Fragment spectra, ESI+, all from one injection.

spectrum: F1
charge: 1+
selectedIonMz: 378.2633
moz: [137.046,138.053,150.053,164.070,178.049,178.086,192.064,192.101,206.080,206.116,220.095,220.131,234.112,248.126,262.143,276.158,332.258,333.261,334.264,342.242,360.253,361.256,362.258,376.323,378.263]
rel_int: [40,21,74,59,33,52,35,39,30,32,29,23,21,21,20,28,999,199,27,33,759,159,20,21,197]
Composition C22H36NO4+; not identified further. Estimated probability 0.99. Observed at 8.6 min.

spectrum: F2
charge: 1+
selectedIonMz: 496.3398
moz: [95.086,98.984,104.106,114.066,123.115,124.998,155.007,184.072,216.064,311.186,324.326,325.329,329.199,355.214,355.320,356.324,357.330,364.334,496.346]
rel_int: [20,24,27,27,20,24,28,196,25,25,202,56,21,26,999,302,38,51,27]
Composition C24H51NO7P+; not identified further. Likely class: Glycerophospholipids. Estimated probability 0.99. Observed at 7.9 min.

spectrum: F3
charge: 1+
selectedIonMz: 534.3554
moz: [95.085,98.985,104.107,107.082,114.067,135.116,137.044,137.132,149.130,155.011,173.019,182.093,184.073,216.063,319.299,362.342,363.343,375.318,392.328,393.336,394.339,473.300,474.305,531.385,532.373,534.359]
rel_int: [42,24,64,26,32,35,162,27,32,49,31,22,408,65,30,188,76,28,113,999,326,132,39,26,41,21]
Composition C27H53NO7P+; not identified further. Estimated probability 1.00. Observed at 7.9 min.

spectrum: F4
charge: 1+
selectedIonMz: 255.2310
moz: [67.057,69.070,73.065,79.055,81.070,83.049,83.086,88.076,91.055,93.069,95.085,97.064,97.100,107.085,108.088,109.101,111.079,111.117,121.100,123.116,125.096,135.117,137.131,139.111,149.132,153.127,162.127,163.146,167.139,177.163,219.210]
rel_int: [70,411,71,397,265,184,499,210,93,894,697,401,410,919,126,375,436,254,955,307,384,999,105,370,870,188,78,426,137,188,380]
Composition C16H31O2+; not identified further. Estimated probability 1.00. Observed at 8.4 min.

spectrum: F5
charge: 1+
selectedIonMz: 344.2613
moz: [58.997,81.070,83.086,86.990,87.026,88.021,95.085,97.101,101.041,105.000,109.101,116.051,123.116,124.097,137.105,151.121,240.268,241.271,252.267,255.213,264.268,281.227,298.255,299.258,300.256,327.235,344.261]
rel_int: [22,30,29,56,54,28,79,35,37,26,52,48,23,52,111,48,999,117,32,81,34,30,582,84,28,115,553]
Composition C19H38NO2S+; not identified further. Estimated probability 0.98. Observed at 7.8 min.

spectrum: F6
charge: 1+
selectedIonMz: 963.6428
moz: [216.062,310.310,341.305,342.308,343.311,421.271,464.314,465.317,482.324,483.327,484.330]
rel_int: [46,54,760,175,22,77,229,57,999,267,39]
Composition C46H97N2O14P2+; not identified further. Estimated probability 0.95. Observed at 7.6 min.

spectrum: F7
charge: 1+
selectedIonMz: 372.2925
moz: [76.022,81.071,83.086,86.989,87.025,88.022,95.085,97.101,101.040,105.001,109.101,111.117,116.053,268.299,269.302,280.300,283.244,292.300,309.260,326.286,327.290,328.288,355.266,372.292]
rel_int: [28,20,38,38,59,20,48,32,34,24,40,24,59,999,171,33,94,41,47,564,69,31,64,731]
Likely formula C21H41NO2S ([M+H]+, ion C21H42NO2S+). Estimated probability 0.94. Observed at 8.7 min.
Possible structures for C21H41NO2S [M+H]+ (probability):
- CCCCCCCCCCCCCCCCCC1NC(C(=O)O)CS1 (in silico) 22%
- none of these 78%

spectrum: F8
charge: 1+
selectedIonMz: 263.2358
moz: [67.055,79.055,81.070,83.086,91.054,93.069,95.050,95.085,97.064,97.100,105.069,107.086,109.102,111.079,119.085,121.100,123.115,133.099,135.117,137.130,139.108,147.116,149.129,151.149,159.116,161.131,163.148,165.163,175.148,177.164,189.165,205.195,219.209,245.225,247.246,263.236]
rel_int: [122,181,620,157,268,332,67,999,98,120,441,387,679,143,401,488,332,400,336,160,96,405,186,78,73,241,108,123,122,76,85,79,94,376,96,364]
Composition C18H31O+; not identified further. May be an in-source fragment. Estimated probability 1.00. Observed at 8.6 min.

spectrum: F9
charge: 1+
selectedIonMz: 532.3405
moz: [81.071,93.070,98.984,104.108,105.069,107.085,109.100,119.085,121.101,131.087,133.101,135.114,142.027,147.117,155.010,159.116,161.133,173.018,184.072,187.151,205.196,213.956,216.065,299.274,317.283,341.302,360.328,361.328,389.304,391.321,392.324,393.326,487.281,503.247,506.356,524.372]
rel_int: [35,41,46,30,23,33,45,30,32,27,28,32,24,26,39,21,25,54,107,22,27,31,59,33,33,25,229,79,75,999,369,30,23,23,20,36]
Composition C27H51NO7P+; not identified further. Estimated probability 0.99. Observed at 7.6 min.

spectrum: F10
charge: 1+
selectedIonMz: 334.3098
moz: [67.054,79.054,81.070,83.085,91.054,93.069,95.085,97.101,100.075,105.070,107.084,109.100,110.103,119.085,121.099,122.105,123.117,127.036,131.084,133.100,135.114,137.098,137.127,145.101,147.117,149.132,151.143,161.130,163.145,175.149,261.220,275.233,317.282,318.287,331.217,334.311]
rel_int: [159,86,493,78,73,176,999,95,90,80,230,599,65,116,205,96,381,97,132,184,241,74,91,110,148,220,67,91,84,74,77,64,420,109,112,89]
Composition C22H40NO+; not identified further. Estimated probability 1.00. Observed at 8.9 min.

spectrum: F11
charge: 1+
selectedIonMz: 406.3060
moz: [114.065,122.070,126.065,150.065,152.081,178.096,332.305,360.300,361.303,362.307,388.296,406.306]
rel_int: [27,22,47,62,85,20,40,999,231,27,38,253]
Composition C23H40N3O3+; not identified further. Estimated probability 0.99. Observed at 7.7 min.

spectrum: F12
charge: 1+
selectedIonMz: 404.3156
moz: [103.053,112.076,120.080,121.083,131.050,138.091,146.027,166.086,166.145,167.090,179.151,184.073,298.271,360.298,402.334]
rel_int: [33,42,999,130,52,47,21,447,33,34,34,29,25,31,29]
Level 2: Phe-C16:0 | C25H41NO3 | [M+H]+ | O=C(O)C(Cc1ccccc1)NC(=O)CCCCCCCCCCCCCCC The spectrum does not separate it from FA 16:0 amide of phenylalanine. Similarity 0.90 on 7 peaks. Observed at 8.8 min.

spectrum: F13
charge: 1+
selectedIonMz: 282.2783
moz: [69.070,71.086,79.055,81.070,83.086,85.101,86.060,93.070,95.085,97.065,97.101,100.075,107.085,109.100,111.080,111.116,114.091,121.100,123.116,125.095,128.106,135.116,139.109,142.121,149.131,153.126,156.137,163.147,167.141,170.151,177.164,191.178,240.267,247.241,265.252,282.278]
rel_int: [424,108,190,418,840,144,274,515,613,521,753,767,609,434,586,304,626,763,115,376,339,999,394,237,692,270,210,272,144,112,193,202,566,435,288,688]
Composition C18H36NO+; not identified further. Likely class: Fatty Acyls. Estimated probability 1.00. Observed at 8.5 min.

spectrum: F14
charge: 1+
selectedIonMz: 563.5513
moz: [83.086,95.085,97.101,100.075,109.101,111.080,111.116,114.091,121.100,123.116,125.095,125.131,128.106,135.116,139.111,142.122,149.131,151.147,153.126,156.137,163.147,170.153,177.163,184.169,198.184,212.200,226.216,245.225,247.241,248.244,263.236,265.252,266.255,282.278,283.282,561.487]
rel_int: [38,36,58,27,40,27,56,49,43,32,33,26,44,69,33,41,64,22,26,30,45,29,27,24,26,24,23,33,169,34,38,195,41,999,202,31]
Composition C36H71N2O2+; not identified further. Estimated probability 1.00. Observed at 8.6 min.

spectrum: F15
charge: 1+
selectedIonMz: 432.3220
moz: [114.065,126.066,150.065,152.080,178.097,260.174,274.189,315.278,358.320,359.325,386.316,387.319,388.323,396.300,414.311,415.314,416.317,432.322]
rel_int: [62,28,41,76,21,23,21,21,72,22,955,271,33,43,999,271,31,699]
Ion formula probably C25H42N3O3+. Estimated probability 0.77. Observed at 7.8 min.

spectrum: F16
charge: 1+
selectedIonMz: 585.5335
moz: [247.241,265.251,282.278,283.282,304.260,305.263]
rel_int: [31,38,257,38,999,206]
Composition C36H70N2NaO2+; not identified further. Estimated probability 0.94. Observed at 8.5 min.

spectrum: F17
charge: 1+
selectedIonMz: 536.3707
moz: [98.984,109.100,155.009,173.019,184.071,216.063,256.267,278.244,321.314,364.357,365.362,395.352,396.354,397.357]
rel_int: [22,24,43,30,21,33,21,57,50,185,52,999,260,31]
Lipid: LPE 22:1 (C27H54NO7P, [M+H]+). The chain is known only by its carbons and double bonds. Observed at 8.3 min.

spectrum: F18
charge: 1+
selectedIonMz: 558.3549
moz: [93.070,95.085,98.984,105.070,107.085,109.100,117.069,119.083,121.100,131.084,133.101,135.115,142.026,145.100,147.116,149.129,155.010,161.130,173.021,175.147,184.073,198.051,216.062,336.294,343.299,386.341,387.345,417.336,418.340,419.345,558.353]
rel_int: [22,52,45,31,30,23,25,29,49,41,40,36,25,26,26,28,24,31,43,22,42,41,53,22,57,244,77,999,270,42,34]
LPE 24:4, C29H52NO7P, [M+H]+; lysophosphatidylethanolamine by its class-specific fragments. Double-bond position and branching are not determined. Observed at 7.7 min.

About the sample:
Source given for the study: food metagenome
Mass spectrometer: maXis
Material: food
Extract: ethanol-water
Method: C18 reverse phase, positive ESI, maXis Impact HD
Dataset: GFOP - Food - Plate1-26;28
